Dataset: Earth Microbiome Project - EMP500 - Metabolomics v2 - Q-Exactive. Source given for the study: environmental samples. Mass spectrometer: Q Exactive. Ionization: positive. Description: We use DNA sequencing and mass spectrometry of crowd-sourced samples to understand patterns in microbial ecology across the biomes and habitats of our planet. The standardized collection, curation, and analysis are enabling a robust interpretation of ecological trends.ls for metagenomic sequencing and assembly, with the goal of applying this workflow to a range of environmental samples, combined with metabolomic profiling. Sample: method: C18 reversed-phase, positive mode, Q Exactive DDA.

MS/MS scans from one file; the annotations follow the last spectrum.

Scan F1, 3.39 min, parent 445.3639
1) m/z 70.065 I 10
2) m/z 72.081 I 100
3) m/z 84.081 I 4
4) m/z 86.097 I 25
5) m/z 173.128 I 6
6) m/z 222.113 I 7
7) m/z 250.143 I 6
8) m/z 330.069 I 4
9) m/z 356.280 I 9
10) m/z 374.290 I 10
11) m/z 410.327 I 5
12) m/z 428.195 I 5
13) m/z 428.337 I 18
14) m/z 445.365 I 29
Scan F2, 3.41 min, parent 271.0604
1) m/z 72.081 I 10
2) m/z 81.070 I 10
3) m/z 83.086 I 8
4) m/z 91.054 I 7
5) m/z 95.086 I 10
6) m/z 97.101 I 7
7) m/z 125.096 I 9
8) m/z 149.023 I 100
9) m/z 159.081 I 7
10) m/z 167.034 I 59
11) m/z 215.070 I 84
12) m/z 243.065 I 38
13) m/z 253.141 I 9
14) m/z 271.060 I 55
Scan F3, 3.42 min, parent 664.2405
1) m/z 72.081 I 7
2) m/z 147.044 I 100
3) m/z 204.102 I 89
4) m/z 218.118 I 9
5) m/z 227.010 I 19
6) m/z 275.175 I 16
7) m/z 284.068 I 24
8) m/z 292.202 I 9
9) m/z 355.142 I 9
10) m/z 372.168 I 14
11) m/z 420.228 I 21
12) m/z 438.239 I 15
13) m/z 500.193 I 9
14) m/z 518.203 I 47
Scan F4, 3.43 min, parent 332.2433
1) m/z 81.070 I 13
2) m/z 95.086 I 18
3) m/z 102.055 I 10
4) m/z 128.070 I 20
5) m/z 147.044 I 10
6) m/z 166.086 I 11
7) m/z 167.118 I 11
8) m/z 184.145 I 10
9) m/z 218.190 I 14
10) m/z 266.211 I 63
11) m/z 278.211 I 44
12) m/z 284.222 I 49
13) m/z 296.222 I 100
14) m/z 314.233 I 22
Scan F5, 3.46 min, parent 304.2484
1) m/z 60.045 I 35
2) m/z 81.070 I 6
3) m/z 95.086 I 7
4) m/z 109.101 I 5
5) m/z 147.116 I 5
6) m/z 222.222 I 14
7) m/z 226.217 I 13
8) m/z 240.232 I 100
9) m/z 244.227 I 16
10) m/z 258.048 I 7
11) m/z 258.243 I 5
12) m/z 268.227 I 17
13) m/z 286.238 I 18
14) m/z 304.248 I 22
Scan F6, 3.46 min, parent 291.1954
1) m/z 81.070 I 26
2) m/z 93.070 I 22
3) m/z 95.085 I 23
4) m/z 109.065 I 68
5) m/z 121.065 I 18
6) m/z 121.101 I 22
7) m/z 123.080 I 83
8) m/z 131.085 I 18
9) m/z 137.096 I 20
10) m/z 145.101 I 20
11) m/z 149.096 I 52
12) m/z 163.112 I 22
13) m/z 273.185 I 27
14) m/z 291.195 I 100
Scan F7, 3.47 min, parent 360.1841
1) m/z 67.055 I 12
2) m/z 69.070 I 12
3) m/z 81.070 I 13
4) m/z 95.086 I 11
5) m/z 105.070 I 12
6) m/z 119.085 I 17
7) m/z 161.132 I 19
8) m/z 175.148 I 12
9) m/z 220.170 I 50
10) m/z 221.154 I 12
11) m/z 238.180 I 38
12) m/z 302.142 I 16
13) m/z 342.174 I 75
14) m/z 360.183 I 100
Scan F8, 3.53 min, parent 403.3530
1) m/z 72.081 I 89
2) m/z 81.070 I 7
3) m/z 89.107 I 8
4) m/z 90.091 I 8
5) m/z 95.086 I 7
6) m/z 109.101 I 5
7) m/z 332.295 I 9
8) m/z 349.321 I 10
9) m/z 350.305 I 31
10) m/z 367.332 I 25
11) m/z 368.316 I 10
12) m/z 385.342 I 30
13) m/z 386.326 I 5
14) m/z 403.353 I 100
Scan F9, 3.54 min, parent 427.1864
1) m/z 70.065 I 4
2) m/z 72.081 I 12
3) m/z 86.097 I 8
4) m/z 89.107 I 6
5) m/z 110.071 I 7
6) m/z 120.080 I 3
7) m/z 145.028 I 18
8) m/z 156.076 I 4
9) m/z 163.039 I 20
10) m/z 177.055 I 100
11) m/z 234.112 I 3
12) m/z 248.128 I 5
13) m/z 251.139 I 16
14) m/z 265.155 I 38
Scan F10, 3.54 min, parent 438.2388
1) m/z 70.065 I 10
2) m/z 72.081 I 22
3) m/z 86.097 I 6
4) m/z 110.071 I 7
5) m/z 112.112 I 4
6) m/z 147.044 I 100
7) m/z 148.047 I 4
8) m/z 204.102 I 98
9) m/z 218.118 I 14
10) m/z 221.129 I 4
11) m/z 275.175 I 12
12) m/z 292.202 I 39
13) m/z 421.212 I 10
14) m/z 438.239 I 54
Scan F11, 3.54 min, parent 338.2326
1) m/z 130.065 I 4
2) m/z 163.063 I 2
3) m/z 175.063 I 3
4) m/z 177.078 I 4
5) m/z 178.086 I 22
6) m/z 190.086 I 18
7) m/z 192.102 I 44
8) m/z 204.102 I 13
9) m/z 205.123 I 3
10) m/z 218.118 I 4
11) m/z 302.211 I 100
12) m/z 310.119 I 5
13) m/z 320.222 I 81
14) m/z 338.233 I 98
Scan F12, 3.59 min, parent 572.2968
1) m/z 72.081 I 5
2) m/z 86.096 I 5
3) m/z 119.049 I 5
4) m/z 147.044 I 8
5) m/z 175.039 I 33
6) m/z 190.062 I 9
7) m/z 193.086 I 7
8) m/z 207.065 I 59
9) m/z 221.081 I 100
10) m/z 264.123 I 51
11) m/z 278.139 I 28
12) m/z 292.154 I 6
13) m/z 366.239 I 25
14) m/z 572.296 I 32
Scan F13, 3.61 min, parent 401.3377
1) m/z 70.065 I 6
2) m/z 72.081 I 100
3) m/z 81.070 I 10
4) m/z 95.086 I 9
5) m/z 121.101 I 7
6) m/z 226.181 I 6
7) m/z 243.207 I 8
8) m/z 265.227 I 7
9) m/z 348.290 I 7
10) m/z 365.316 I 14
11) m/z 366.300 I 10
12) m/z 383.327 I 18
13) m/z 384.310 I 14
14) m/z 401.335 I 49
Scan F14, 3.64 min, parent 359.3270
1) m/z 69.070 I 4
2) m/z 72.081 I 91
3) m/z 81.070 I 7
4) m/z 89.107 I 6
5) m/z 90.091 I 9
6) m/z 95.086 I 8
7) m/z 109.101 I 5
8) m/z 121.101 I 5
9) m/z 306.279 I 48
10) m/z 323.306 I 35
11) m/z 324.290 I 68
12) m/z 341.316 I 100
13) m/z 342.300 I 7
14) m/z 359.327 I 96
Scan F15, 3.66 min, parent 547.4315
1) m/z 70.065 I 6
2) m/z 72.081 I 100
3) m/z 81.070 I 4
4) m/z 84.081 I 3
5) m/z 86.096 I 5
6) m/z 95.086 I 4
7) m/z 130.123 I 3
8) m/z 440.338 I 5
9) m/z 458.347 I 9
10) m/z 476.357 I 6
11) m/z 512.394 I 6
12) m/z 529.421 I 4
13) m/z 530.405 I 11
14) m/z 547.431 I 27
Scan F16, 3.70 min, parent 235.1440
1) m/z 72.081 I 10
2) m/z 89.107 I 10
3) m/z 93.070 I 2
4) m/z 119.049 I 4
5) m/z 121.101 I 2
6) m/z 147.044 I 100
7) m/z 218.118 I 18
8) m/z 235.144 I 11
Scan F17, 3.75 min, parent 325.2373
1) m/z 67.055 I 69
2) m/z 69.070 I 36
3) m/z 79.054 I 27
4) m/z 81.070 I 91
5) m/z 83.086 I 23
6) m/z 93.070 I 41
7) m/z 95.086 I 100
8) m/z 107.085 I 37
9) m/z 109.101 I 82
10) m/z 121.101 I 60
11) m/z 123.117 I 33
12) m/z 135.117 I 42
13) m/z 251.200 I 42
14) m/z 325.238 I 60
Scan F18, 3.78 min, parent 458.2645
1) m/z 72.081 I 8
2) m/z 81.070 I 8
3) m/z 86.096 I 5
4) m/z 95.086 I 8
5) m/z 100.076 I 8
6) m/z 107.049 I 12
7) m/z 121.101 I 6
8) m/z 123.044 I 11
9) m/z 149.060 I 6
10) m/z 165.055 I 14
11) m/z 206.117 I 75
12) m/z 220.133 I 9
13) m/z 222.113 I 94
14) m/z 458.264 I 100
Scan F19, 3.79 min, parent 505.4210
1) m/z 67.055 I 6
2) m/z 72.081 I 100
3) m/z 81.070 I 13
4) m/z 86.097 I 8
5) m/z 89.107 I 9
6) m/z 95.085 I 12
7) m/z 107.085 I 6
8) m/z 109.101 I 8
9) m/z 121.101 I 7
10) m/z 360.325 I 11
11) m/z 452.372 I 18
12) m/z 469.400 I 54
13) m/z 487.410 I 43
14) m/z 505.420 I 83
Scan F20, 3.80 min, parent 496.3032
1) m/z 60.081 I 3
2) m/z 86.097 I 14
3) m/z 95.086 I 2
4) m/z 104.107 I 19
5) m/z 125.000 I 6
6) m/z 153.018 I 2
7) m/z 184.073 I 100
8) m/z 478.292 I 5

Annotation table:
F1 (445.3639): The ion is C24H49N2O5+.
Assigned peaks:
- 70.065: C4H8N+
- 72.081: C4H10N+
- 84.081: C5H10N+
- 86.097: C5H12N+
- 173.128: C8H17N2O2+
- 222.113: C12H16NO3+
- 356.280: C20H38NO4+
- 374.290: C20H40NO5+
- 410.327: C24H44NO4+
- 428.337: C24H46NO5+
- 445.365: C24H49N2O5+ (precursor)
F2 (271.0604): The ion is C15H11O5+. Confidence 1.00.
Assigned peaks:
- 91.054: C7H7+
- 149.023: C8H5O3+
- 167.034: C8H7O4+
- 215.070: C13H11O3+
- 243.065: C14H11O4+
- 271.060: C15H11O5+ (precursor)
F3 (664.2405): Not annotated.
F4 (332.2433): Likely formula C17H33NO5 ([M+H]+, ion C17H34NO5+).
Assigned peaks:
- 81.070: C6H9+
- 95.086: C7H11+
- 102.055: C4H8NO2+
- 128.070: C6H10NO2+
- 147.044: C9H7O2+
- 166.086: C9H12NO2+
- 218.190: C15H24N+
- 266.211: C16H28NO2+
- 278.211: C17H28NO2+
- 284.222: C16H30NO3+
- 296.222: C17H30NO3+
- 314.233: C17H32NO4+
F5 (304.2484): Likely formula C16H33NO4 ([M+H]+, ion C16H34NO4+). Confidence 0.92.
Assigned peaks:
- 60.045: C2H6NO+
- 81.070: C6H9+
- 95.086: C7H11+
- 109.101: C8H13+
- 147.116: C11H15+
- 222.222: C15H28N+
- 226.217: C14H28NO+
- 240.232: C15H30NO+
- 244.227: C14H30NO2+
- 258.243: C15H32NO2+
- 268.227: C16H30NO2+
- 286.238: C16H32NO3+
- 304.248: C16H34NO4+ (precursor)
F6 (291.1954): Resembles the [M+H]+ spectrum of 8-[3-oxo-2-[(E)-pent-2-enyl]cyclopenten-1-yl]octanoic acid (CCC=CCC1=C(CCCCCCCC(=O)O)CCC1=O, m/z 293.2111); the precursor differs by -H2. Likely C18H26O3, observed as [M+H]+. The formula is firmer than the structure.
Assigned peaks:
- 81.070: C6H9+
- 93.070: C7H9+
- 95.085: C7H11+
- 109.065: C7H9O+
- 121.065: C8H9O+
- 123.080: C8H11O+
- 131.085: C10H11+
- 137.096: C9H13O+
- 145.101: C11H13+
- 149.096: C10H13O+
- 163.112: C11H15O+
- 273.185: C18H25O2+
- 291.195: C18H27O3+ (precursor)
F7 (360.1841): The ion is C17H30NO5S+. Confidence 0.97.
Assigned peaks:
- 67.055: C5H7+
- 69.070: C5H9+
- 81.070: C6H9+
- 95.086: C7H11+
- 105.070: C8H9+
- 119.085: C9H11+
- 161.132: C12H17+
- 175.148: C13H19+
- 220.170: C14H22NO+
- 221.154: C14H21O2+
- 238.180: C14H24NO2+
- 302.142: C14H24NO4S+
- 342.174: C17H28NO4S+
- 360.183: C17H30NO5S+ (precursor)
F8 (403.3530): Formula C22H46N2O4 ([M+H]+), rings plus double bonds: 1. No structure assigned.
Assigned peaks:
- 72.081: C4H10N+
- 81.070: C6H9+
- 89.107: C4H13N2+
- 90.091: C4H12NO+
- 95.086: C7H11+
- 109.101: C8H13+
- 332.295: C22H38NO+
- 349.321: C22H41N2O+
- 350.305: C22H40NO2+
- 367.332: C22H43N2O2+
- 368.316: C22H42NO3+
- 385.342: C22H45N2O3+
- 386.326: C22H44NO4+
- 403.353: C22H47N2O4+ (precursor)
F9 (427.1864): Likely formula C23H26N2O6 ([M+H]+, ion C23H27N2O6+). Class: Phenols. Confidence 0.98.
Assigned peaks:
- 72.081: C4H10N+
- 86.097: C5H12N+
- 89.107: C4H13N2+
- 145.028: C9H5O2+
- 163.039: C9H7O3+
- 177.055: C10H9O3+
- 248.128: C14H18NO3+
- 251.139: C13H19N2O3+
- 265.155: C14H21N2O3+
Structure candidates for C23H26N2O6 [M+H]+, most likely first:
- COc1cc(C=CC(=O)NCCCCNC(=O)C=Cc2ccc(O)c(O)c2)ccc1O (in silico) (0.20)
- other (0.80)
F10 (438.2388): The ion is C25H32N3O4+. Confidence 1.00.
Assigned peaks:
- 70.065: C4H8N+
- 72.081: C4H10N+
- 86.097: C5H12N+
- 110.071: C5H8N3+
- 147.044: C9H7O2+
- 204.102: C12H14NO2+
- 218.118: C13H16NO2+
- 275.175: C16H23N2O2+
- 292.202: C16H26N3O2+
- 421.212: C25H29N2O4+
- 438.239: C25H32N3O4+ (precursor)
F11 (338.2326): Likely formula C19H31NO4 ([M+H]+, ion C19H32NO4+).
Assigned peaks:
- 130.065: C9H8N+
- 178.086: C10H12NO2+
- 192.102: C11H14NO2+
- 302.211: C19H28NO2+
- 320.222: C19H30NO3+
- 338.233: C19H32NO4+ (precursor)
Structure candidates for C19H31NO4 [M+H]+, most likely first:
- COc1c(C)[nH]c2c(c1=O)C(CCCCCCC(C)O)CCC2O (in silico) (0.07)
- COc1c(CO)[nH]c2c(c1=O)C(CCCCCCC(C)O)CCC2 (in silico) (0.04)
- other (0.89)
F12 (572.2968): Likely formula C30H41N3O8 ([M+H]+, ion C30H42N3O8+). Confidence 0.96.
Assigned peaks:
- 72.081: C4H10N+
- 86.096: C5H12N+
- 119.049: C8H7O+
- 147.044: C9H7O2+
- 175.039: C10H7O3+
- 193.086: C11H13O3+
- 207.065: C11H11O4+
- 221.081: C12H13O4+
- 264.123: C14H18NO4+
- 278.139: C15H20NO4+
- 292.154: C16H22NO4+
- 366.239: C19H32N3O4+
- 572.296: C30H42N3O8+ (precursor)
Structure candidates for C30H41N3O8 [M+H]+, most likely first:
- COc1cc(C=CC(=O)NCCCNCCCCNC(=O)C=Cc2cc(OC)c(OC)c(OC)c2)cc(OC)c1O (in silico) (0.08)
- COc1cc(C=CC(=O)NCCCCNCCCCNC(=O)C=Cc2cc(OC)c(O)c(OC)c2)cc(OC)c1O (in silico) (0.05)
- other (0.87)
F13 (401.3377): Likely formula C22H44N2O4 ([M+H]+, ion C22H45N2O4+). Confidence 0.93.
Assigned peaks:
- 70.065: C4H8N+
- 72.081: C4H10N+
- 81.070: C6H9+
- 95.086: C7H11+
- 226.181: C13H24NO2+
- 243.207: C13H27N2O2+
- 348.290: C22H38NO2+
- 365.316: C22H41N2O2+
- 366.300: C22H40NO3+
- 383.327: C22H43N2O3+
- 384.310: C22H42NO4+
- 401.335: C22H45N2O4+ (precursor)
F14 (359.3270): Likely formula C20H42N2O3 ([M+H]+, ion C20H43N2O3+).
Assigned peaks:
- 69.070: C5H9+
- 72.081: C4H10N+
- 81.070: C6H9+
- 89.107: C4H13N2+
- 90.091: C4H12NO+
- 95.086: C7H11+
- 109.101: C8H13+
- 306.279: C20H36NO+
- 323.306: C20H39N2O+
- 324.290: C20H38NO2+
- 341.316: C20H41N2O2+
- 342.300: C20H40NO3+
- 359.327: C20H43N2O3+ (precursor)
Structure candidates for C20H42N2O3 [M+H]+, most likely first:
- NCCCCNC(=O)CCCCCCCCC(O)CCCCCCO (in silico) (0.09)
- NCCCCNC(=O)CCCCCCCC(O)CCCCCCCO (in silico) (0.07)
- other (0.84)
F15 (547.4315): Ion formula probably C29H59N2O7+.
Assigned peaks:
- 70.065: C4H8N+
- 72.081: C4H10N+
- 81.070: C6H9+
- 86.096: C5H12N+
- 458.347: C25H48NO6+
- 476.357: C25H50NO7+
- 512.394: C29H54NO6+
- 530.405: C29H56NO7+
- 547.431: C29H59N2O7+ (precursor)
F16 (235.1440): The ion is C13H19N2O2+. Class: Cinnamic acids and derivatives. Confidence 1.00.
Assigned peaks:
- 72.081: C4H10N+
- 89.107: C4H13N2+
- 147.044: C9H7O2+
- 218.118: C13H16NO2+
- 235.144: C13H19N2O2+ (precursor)
F17 (325.2373): Level 3: related to MG 18:3, with -C2H4 (-28.0313 Da). Likely C19H32O4, observed as [M+H]+. Most simply C2H4 fewer (chain two carbons shorter), position undetermined. The scaffold is a hypothesis.
Assigned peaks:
- 67.055: C5H7+
- 69.070: C5H9+
- 79.054: C6H7+
- 81.070: C6H9+
- 83.086: C6H11+
- 93.070: C7H9+
- 95.086: C7H11+
- 107.085: C8H11+
- 109.101: C8H13+
- 325.238: C19H33O4+ (precursor)
F18 (458.2645): The ion is C25H36N3O5+. Class: Phenols. Confidence 1.00.
Assigned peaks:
- 72.081: C4H10N+
- 81.070: C6H9+
- 86.096: C5H12N+
- 95.086: C7H11+
- 100.076: C5H10NO+
- 107.049: C7H7O+
- 123.044: C7H7O2+
- 149.060: C9H9O2+
- 165.055: C9H9O3+
- 206.117: C12H16NO2+
- 220.133: C13H18NO2+
- 222.113: C12H16NO3+
- 458.264: C25H36N3O5+ (precursor)
F19 (505.4210): Likely formula C27H56N2O6 ([M+H]+, ion C27H57N2O6+). Class: Fatty Acyls. Confidence 0.93.
Assigned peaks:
- 67.055: C5H7+
- 72.081: C4H10N+
- 81.070: C6H9+
- 86.097: C5H12N+
- 89.107: C4H13N2+
- 95.085: C7H11+
- 107.085: C8H11+
- 109.101: C8H13+
- 360.325: C24H42NO+
- 452.372: C27H50NO4+
- 469.400: C27H53N2O4+
- 487.410: C27H55N2O5+
- 505.420: C27H57N2O6+ (precursor)
F20 (496.3032): [M+H]+ of PC 15:0, C23H46NO8P. Confidence 0.94.
Assigned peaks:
- 86.097: C5H12N+
- 104.107: C5H14NO+
- 125.000: C2H6O4P+
- 184.073: C5H15NO4P+
- 478.292: C23H45NO7P+
